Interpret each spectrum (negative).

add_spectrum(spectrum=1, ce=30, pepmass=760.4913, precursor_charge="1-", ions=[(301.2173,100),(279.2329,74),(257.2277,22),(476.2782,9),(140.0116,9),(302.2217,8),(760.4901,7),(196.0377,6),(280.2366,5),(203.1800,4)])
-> phosphatidylethanolamine; PE 18:2_20:5; C43H72NO8P; [M-H]-. Chain lengths come from the fragments; sn-positions and double-bond positions are open. Eluted at 8.6 min.
Peaks: 760.4901 C43H71NO8P- precursor; 476.2782 C23H43NO7P-; 301.2173 C20H29O2-; 279.2329 C18H31O2-; 257.2277 C19H29-; 203.1800 C15H23-; 196.0377 C5H11NO5P-; 140.0116 C2H7NO4P-

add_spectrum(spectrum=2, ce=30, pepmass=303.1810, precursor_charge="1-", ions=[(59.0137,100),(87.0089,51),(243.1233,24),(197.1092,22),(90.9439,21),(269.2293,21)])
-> The ion is C15H27O6-. (p = 0.99). Eluted at 8.5 min.
Peaks: 243.1233 C12H19O5- loss of C3H8O; 87.0089 C3H3O3-; 59.0137 C2H3O2-

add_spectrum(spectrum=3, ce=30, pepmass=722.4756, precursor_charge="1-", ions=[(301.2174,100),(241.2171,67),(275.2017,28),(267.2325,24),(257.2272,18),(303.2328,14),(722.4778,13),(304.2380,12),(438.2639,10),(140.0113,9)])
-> Likely formula C40H70NO8P ([M-H]-, ion C40H69NO8P-). Class: Glycerophospholipids. (p = 0.98). Eluted at 8.7 min.
Peaks: 722.4778 C40H69NO8P- precursor; 303.2328 C20H31O2-; 301.2174 C20H29O2-; 275.2017 C18H27O2-; 267.2325 C17H31O2-; 257.2272 C19H29-; 241.2171 C15H29O2-; 140.0113 C2H7NO4P-

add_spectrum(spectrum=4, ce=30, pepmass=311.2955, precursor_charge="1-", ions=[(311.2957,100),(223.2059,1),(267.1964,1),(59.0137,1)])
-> Likely formula C20H40O2 ([M-H]-, ion C20H39O2-). (p = 0.91). Eluted at 8.2 min.
Possible structures for C20H40O2 [M-H]- (probability): phytanate, CC(C)CCCC(C)CCCC(C)CCCC(C)CC(=O)O 11%; Octadecyl acetate, CCCCCCCCCCCCCCCCCCOC(C)=O 6%; 2,6,10,14-tetramethylhexadecanoic acid, CCC(C)CCCC(C)CCCC(C)CCCC(C)C(=O)O 6%; none of these 77%
Peaks: 311.2957 C20H39O2- precursor; 223.2059 C15H27O- loss of C5H12O; 59.0137 C2H3O2-

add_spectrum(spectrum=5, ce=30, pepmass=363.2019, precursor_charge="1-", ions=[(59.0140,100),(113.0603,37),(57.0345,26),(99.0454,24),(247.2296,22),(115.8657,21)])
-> The ion is C17H31O8-. (p = 0.94). Eluted at 8.2 min.
Peaks: 113.0603 C6H9O2-; 99.0454 C5H7O2-; 59.0140 C2H3O2-; 57.0345 C3H5O-

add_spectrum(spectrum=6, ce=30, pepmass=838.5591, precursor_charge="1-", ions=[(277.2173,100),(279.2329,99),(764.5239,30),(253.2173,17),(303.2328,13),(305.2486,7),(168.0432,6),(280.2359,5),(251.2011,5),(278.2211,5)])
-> Fragments are those of a phosphatidylcholine. Mass fits PC 18:2_18:3, C44H78NO8P, as [M+CH3COO]-. Chain lengths come from the fragments; sn-positions and double-bond positions are open. Eluted at 8.3 min.
Peaks: 764.5239 C43H75NO8P- loss of C3H6O2; 305.2486 C20H33O2-; 303.2328 C20H31O2-; 279.2329 C18H31O2-; 277.2173 C18H29O2-; 253.2173 C16H29O2-; 251.2011 C16H27O2-; 168.0432 C4H11NO4P-

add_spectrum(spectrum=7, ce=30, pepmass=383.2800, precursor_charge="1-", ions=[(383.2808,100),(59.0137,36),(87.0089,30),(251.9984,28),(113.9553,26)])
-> The ion is C22H39O5-. (p = 0.90). Eluted at 8.8 min.
Peaks: 383.2808 C22H39O5- precursor; 87.0089 C3H3O3-; 59.0137 C2H3O2-

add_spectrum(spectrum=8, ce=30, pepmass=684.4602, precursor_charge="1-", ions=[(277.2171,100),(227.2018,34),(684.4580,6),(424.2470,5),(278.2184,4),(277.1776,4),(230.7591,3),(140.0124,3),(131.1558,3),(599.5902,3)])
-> Fragments are those of a phosphatidylethanolamine. Mass fits PE 14:0_18:3, C37H68NO8P, as [M-H]-. Chain lengths come from the fragments; sn-positions and double-bond positions are open. Eluted at 8.5 min.
Peaks: 684.4580 C37H67NO8P- precursor; 424.2470 C19H39NO7P-; 277.2171 C18H29O2-; 227.2018 C14H27O2-

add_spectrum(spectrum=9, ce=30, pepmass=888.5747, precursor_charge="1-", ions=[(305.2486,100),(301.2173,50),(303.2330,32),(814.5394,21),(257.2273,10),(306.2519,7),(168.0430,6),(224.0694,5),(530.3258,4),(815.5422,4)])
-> PC 40:8, C48H80NO8P, [M+CH3COO]-; phosphatidylcholine by its class-specific fragments. Only the total of carbons and double bonds is known. Eluted at 8.5 min.
Peaks: 814.5394 C47H77NO8P- loss of C3H6O2; 530.3258 C27H49NO7P-; 305.2486 C20H33O2-; 303.2330 C20H31O2-; 301.2173 C20H29O2-; 257.2273 C19H29-; 224.0694 C7H15NO5P-; 168.0430 C4H11NO4P-

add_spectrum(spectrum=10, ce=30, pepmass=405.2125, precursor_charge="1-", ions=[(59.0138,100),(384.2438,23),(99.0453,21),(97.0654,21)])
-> The ion is C19H33O9-. (p = 0.94). Eluted at 8.4 min.
Peaks: 99.0453 C5H7O2-; 97.0654 C6H9O-; 59.0138 C2H3O2-

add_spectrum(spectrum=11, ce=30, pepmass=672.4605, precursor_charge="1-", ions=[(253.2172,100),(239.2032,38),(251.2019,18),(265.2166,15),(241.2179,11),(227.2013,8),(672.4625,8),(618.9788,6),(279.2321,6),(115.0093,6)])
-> Likely formula C36H68NO8P ([M-H]-, ion C36H67NO8P-). Class: Glycerophospholipids. (p = 0.98). Eluted at 8.6 min.
Peaks: 672.4625 C36H67NO8P- precursor; 279.2321 C18H31O2-; 265.2166 C17H29O2-; 253.2172 C16H29O2-; 251.2019 C16H27O2-; 241.2179 C15H29O2-; 227.2013 C14H27O2-

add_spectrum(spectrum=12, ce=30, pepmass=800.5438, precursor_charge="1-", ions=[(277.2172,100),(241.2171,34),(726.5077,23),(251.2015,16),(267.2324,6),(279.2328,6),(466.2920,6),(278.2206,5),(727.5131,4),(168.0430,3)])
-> PC 15:0_18:3, C41H76NO8P, [M+CH3COO]-; phosphatidylcholine by its class-specific fragments. Eluted at 8.6 min.
Peaks: 726.5077 C40H73NO8P- loss of C3H6O2; 279.2328 C18H31O2-; 277.2172 C18H29O2-; 267.2324 C17H31O2-; 251.2015 C16H27O2-; 241.2171 C15H29O2-

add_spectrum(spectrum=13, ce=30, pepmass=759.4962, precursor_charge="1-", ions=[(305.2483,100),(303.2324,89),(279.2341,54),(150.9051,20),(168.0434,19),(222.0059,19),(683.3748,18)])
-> The ion is C44H72O8P-. Class: Glycerophospholipids. (p = 0.99). Eluted at 8.4 min.
Peaks: 305.2483 C20H33O2-; 303.2324 C20H31O2-; 168.0434 C8H8O4-•

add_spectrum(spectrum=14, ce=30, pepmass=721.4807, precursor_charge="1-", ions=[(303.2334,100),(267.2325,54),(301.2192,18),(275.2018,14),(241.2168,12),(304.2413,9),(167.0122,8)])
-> Likely formula C41H71O8P ([M-H]-, ion C41H70O8P-). Class: Glycerophospholipids. (p = 0.95). Eluted at 8.7 min.
Possible structures for C41H71O8P [M-H]- (probability): CCC=CCC=CCC=CCC=CCCCCCCC(=O)OC(COC(=O)CCCCCCCC=CCCCCCCC)COP(=O)(O)OC 46%; CCC=CCC=CCC=CCC=CCCCCC(=O)OC(COC(=O)CCCCCCCC=CCCCCCCCC)COP(=O)(O)OCC 3%; none of these 51%
Peaks: 303.2334 C20H31O2-; 275.2018 C18H27O2-; 267.2325 C17H31O2-; 241.2168 C15H29O2-; 167.0122 C4H8O5P-

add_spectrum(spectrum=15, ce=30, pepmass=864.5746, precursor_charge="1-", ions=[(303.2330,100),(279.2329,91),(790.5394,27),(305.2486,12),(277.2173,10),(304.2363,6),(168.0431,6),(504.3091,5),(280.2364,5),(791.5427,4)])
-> Fragments are those of a phosphatidylcholine. Mass fits PC 18:2_20:4, C46H80NO8P, as [M+CH3COO]-. Chain lengths come from the fragments; sn-positions and double-bond positions are open. Eluted at 8.8 min.
Peaks: 790.5394 C45H77NO8P- loss of C3H6O2; 504.3091 C25H47NO7P-; 305.2486 C20H33O2-; 303.2330 C20H31O2-; 279.2329 C18H31O2-; 277.2173 C18H29O2-; 168.0431 C4H11NO4P-

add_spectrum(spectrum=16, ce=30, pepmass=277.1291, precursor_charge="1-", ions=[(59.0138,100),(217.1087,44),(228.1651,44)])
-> The ion is C12H21O7-. (p = 0.96). Eluted at 8.3 min.
Peaks: 217.1087 C10H17O5- loss of C2H4O2; 59.0138 C2H3O2-

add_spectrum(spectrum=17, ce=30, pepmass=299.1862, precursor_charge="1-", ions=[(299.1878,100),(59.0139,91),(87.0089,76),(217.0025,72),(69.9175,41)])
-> The ion is C16H27O5-. (p = 0.92). Eluted at 8.7 min.
Peaks: 299.1878 C16H27O5- precursor; 87.0089 C3H3O3-; 59.0139 C2H3O2-

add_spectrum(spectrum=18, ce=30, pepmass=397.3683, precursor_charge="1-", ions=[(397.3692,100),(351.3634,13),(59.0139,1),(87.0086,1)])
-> The ion is C25H49O3-. (p = 0.98). Eluted at 8.2 min.
Peaks: 397.3692 C25H49O3- precursor; 351.3634 C24H47O- loss of CH2O2; 87.0086 C3H3O3-; 59.0139 C2H3O2-

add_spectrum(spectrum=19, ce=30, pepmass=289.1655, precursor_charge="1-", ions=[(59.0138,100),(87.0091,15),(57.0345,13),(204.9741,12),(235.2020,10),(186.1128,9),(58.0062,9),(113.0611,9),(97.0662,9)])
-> The ion is C14H25O6-. (p = 0.99). Eluted at 8.5 min.
Peaks: 113.0611 C6H9O2-; 97.0662 C6H9O-; 87.0091 C3H3O3-; 59.0138 C2H3O2-; 57.0345 C3H5O-

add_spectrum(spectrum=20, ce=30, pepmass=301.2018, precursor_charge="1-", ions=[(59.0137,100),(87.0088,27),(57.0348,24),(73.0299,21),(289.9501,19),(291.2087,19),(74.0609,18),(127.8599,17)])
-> The ion is C16H29O5-. (p = 0.97). Eluted at 8.5 min.
Peaks: 87.0088 C3H3O3-; 73.0299 C3H5O2-; 59.0137 C2H3O2-; 57.0348 C3H5O-

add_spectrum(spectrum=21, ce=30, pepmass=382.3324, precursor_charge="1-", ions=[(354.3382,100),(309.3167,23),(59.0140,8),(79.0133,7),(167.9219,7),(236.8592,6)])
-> Likely formula C23H45NO3 ([M-H]-, ion C23H44NO3-). (p = 0.73). Eluted at 8.3 min.
Peaks: 354.3382 C22H44NO2- loss of CO; 309.3167 C21H41O- loss of C2H3NO2; 59.0140 C2H3O2-

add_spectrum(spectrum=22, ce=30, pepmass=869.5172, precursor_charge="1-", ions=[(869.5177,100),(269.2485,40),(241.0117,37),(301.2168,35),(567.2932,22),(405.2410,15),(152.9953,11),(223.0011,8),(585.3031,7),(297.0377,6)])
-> Lipid: PI 17:0_20:5 (C46H79O13P, [M-H]-). Eluted at 8.2 min.
Peaks: 869.5177 C46H78O13P- precursor; 585.3031 C26H50O12P-; 567.2932 C26H48O11P-; 405.2410 C20H38O6P-; 301.2168 C20H29O2-; 297.0377 C9H14O9P-; 269.2485 C17H33O2-; 241.0117 C6H10O8P-; 223.0011 C6H8O7P-; 152.9953 C3H6O5P-

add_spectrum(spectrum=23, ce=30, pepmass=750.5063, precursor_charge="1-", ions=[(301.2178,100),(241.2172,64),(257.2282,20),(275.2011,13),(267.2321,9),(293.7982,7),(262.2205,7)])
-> Likely formula C42H74NO8P ([M-H]-, ion C42H73NO8P-). Class: Glycerophospholipids. (p = 0.99). Eluted at 8.4 min.
Possible structures for C42H74NO8P [M-H]- (probability): PE-NMe2(15:0/20:5(5Z,8Z,11Z,14Z,17Z)), CCC=CCC=CCC=CCC=CCC=CCCCC(=O)OC(COC(=O)CCCCCCCCCCCCCC)COP(=O)(O)OCCN(C)C 24%; PE-NMe2(20:5(5Z,8Z,11Z,14Z,17Z)/15:0), CCC=CCC=CCC=CCC=CCC=CCCCC(=O)OCC(COP(=O)(O)OCCN(C)C)OC(=O)CCCCCCCCCCCCCC 23%; none of these 53%
Peaks: 301.2178 C20H29O2-; 275.2011 C18H27O2-; 267.2321 C17H31O2-; 257.2282 C19H29-; 241.2172 C15H29O2-

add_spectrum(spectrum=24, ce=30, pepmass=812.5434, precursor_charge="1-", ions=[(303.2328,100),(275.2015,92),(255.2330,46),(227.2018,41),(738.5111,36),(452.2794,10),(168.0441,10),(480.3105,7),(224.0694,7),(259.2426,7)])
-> [M+CH3COO]- of PC 34:4, C42H76NO8P (rule-based lipid annotation). Sum composition; the individual chains are not resolved. Eluted at 8.7 min.
Peaks: 480.3105 C23H47NO7P-; 452.2794 C21H43NO7P-; 303.2328 C20H31O2-; 275.2015 C18H27O2-; 259.2426 C19H31-; 255.2330 C16H31O2-; 227.2018 C14H27O2-; 224.0694 C7H15NO5P-

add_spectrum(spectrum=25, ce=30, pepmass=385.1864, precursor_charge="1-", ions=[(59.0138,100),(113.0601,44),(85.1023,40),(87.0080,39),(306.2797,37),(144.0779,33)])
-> The ion is C19H29O8-. (p = 0.95). Eluted at 8.8 min.
Peaks: 113.0601 C6H9O2-; 87.0080 C3H3O3-; 85.1023 C6H13-; 59.0138 C2H3O2-

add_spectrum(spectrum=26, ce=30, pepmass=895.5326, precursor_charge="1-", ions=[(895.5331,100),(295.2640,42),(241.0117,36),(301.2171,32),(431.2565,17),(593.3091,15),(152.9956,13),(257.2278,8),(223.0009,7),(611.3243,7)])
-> phosphatidylinositol; PI 19:1_20:5; C48H81O13P; [M-H]-. Double-bond positions are not determined. Eluted at 8.6 min.
Peaks: 895.5331 C48H80O13P- precursor; 593.3091 C28H50O11P-; 431.2565 C22H40O6P-; 301.2171 C20H29O2-; 295.2640 C19H35O2-; 257.2278 C19H29-; 241.0117 C6H10O8P-; 223.0009 C6H8O7P-; 152.9956 C3H6O5P-

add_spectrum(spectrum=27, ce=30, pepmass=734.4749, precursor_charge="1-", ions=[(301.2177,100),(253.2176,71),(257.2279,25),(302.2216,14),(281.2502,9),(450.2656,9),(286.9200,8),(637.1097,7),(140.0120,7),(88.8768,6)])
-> Head-group and chain ions give phosphatidylethanolamine: PE 16:1_20:5, C41H70NO8P, [M-H]-. Eluted at 8.2 min.
Peaks: 301.2177 C20H29O2-; 257.2279 C19H29-; 253.2176 C16H29O2-; 140.0120 C2H7NO4P-

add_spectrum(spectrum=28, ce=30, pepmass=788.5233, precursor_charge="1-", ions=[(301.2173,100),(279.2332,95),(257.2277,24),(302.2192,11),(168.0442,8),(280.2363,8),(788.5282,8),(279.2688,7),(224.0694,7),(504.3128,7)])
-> Likely formula C45H76NO8P ([M-H]-, ion C45H75NO8P-). Class: Glycerophospholipids. (p = 0.99). Eluted at 8.4 min.
Possible structures for C45H76NO8P [M-H]- (probability): CCC=CCC=CCC=CCC=CCC=CCCCC(=O)OC(COC(=O)CCCCCCCC=CCC=CCCCCC)COP(=O)(O)OCCN(C)C 43%; CCC=CCC=CCC=CCC=CCC=CCCCC(=O)OCC(COP(=O)(O)OCCN(C)C)OC(=O)CCCCCCCC=CCC=CCCCCC 27%; none of these 30%
Peaks: 788.5282 C45H75NO8P- precursor; 301.2173 C20H29O2-; 279.2688 C19H35O-; 279.2332 C18H31O2-; 257.2277 C19H29-; 224.0694 C7H15NO5P-

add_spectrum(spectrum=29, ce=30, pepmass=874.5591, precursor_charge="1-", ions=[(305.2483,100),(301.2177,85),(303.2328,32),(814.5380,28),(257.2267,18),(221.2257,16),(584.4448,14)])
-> Lipid: PC 40:8 (C48H80NO8P, [M+HCOO]-). Only the total of carbons and double bonds is known. Eluted at 8.5 min.
Peaks: 814.5380 C47H77NO8P- loss of C2H4O2; 584.4448 C33H63NO5P-; 305.2483 C20H33O2-; 303.2328 C20H31O2-; 301.2177 C20H29O2-; 257.2267 C19H29-

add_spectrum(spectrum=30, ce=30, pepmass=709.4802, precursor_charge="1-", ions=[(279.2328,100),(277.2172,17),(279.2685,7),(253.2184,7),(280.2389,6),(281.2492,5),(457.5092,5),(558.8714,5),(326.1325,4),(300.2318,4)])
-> Likely formula C40H71O8P ([M-H]-, ion C40H70O8P-). Class: Glycerophospholipids. (p = 0.97). Eluted at 8.6 min.
Possible structures for C40H71O8P [M-H]- (probability): CCC=CCC=CCC=CCCCCCCCC(=O)OC(COC(=O)CCCCCCCC=CCCCCCCCC)COP(=O)(O)OC 25%; CCC=CCC=CCC=CCCCCCCCCCC(=O)OC(COC(=O)CCCCCCCC=CCCCCCC)COP(=O)(O)OC 7%; CCCCC=CCC=CCCCCCCCC(=O)OCC(COP(=O)(O)OCC)OC(=O)CCCCCCCC=CCC=CCCCCC 6%; CCCC=CCC=CCCCCCCCC(=O)OCC(COP(=O)(O)OCCC)OC(=O)CCCCCCCC=CCC=CCCCCC 4%; none of these 58%
Peaks: 281.2492 C18H33O2-; 279.2685 C19H35O-; 279.2328 C18H31O2-; 277.2172 C18H29O2-

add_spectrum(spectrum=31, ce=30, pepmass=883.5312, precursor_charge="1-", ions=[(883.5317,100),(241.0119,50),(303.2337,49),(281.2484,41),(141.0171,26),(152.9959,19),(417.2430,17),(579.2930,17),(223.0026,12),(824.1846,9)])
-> [M-H]- of PI 18:1_20:4, C47H81O13P (rule-based lipid annotation). Chain lengths come from the fragments; sn-positions and double-bond positions are open. Eluted at 8.6 min.
Peaks: 883.5317 C47H80O13P- precursor; 579.2930 C27H48O11P-; 417.2430 C28H33O3-; 303.2337 C20H31O2-; 281.2484 C18H33O2-; 241.0119 C6H10O8P-; 152.9959 C3H6O5P-

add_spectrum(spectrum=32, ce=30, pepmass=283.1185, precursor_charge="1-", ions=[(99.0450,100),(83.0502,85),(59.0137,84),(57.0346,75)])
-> The ion is C14H19O6-. (p = 0.95). Eluted at 8.8 min.
Peaks: 99.0450 C5H7O2-; 83.0502 C5H7O-; 59.0137 C2H3O2-; 57.0346 C3H5O-

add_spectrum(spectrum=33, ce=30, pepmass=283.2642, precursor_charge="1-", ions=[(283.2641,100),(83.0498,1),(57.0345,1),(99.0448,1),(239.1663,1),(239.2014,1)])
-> The ion is C18H35O2-. Class: Fatty Acyls. May be an in-source fragment. (p = 1.00). Eluted at 8.7 min.
Peaks: 283.2641 C18H35O2- precursor; 239.2014 C15H27O2- loss of C3H8; 99.0448 C5H7O2-; 83.0498 C5H7O-; 57.0345 C3H5O-

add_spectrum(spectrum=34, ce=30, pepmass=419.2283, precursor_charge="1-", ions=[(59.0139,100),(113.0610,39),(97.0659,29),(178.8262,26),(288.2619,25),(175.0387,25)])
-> The ion is C20H35O9-. (p = 0.94). Eluted at 8.8 min.
Peaks: 113.0610 C6H9O2-; 97.0659 C6H9O-; 59.0139 C2H3O2-

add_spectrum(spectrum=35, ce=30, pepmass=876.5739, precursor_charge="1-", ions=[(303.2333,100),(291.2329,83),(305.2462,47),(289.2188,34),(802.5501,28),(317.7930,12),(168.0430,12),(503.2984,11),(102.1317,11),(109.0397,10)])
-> The ion is C49H83NO10P-. Class: Glycerophospholipids. (p = 0.99). Eluted at 8.4 min.
Peaks: 802.5501 C47H79O8P-•; 503.2984 C22H48O10P-; 303.2333 C20H31O2-; 291.2329 C19H31O2-; 168.0430 C4H11NO4P-

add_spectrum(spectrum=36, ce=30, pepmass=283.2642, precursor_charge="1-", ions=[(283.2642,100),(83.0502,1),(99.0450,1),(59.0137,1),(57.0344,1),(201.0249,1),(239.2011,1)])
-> The ion is C18H35O2-. Class: Fatty Acyls. (p = 1.00). Eluted at 8.2 min.
Peaks: 283.2642 C18H35O2- precursor; 239.2011 C15H27O2- loss of C3H8; 99.0450 C5H7O2-; 83.0502 C5H7O-; 59.0137 C2H3O2-; 57.0344 C3H5O-

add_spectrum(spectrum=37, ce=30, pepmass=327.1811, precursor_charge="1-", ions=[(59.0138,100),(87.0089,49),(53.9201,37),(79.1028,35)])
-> The ion is C17H27O6-. (p = 0.91). Eluted at 8.7 min.
Peaks: 87.0089 C3H3O3-; 59.0138 C2H3O2-

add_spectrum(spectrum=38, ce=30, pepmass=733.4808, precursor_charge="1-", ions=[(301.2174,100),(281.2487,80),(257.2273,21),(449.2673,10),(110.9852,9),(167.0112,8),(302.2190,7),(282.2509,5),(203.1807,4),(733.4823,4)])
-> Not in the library, but it fragments like PE 38:6 offset by -29.0265 = -CH3N. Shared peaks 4, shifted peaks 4. That gives C42H71O8P ([M-H]-). Eluted at 8.5 min.
Peaks: 733.4823 C42H70O8P- precursor; 449.2673 C22H42O7P-; 301.2174 C20H29O2-; 281.2487 C18H33O2-; 257.2273 C19H29-; 203.1807 C15H23-; 167.0112 C4H8O5P-; 110.9852 CH4O4P-

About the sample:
Source: Caenorhabditis elegans
Mass spectrometer: Thermo Orbitrap ID-X Tribrid
Preparation in this study: ~5,000 day 1 adult worms, Folch extraction with LipidSplash standards; reversed phase C18 UHPLC (Accucore), Orbitrap ID-X, positive and negative ESI, data-dependent MS2.
Run details: genotype: osm-8(dr170) ptr-23(dr180) double mutant; medium: NGM plates with OP50, 51 mM NaCl; method: negative mode lipidomics, C18; material: whole worms (day 1 adults); time: day 1 adult
Study: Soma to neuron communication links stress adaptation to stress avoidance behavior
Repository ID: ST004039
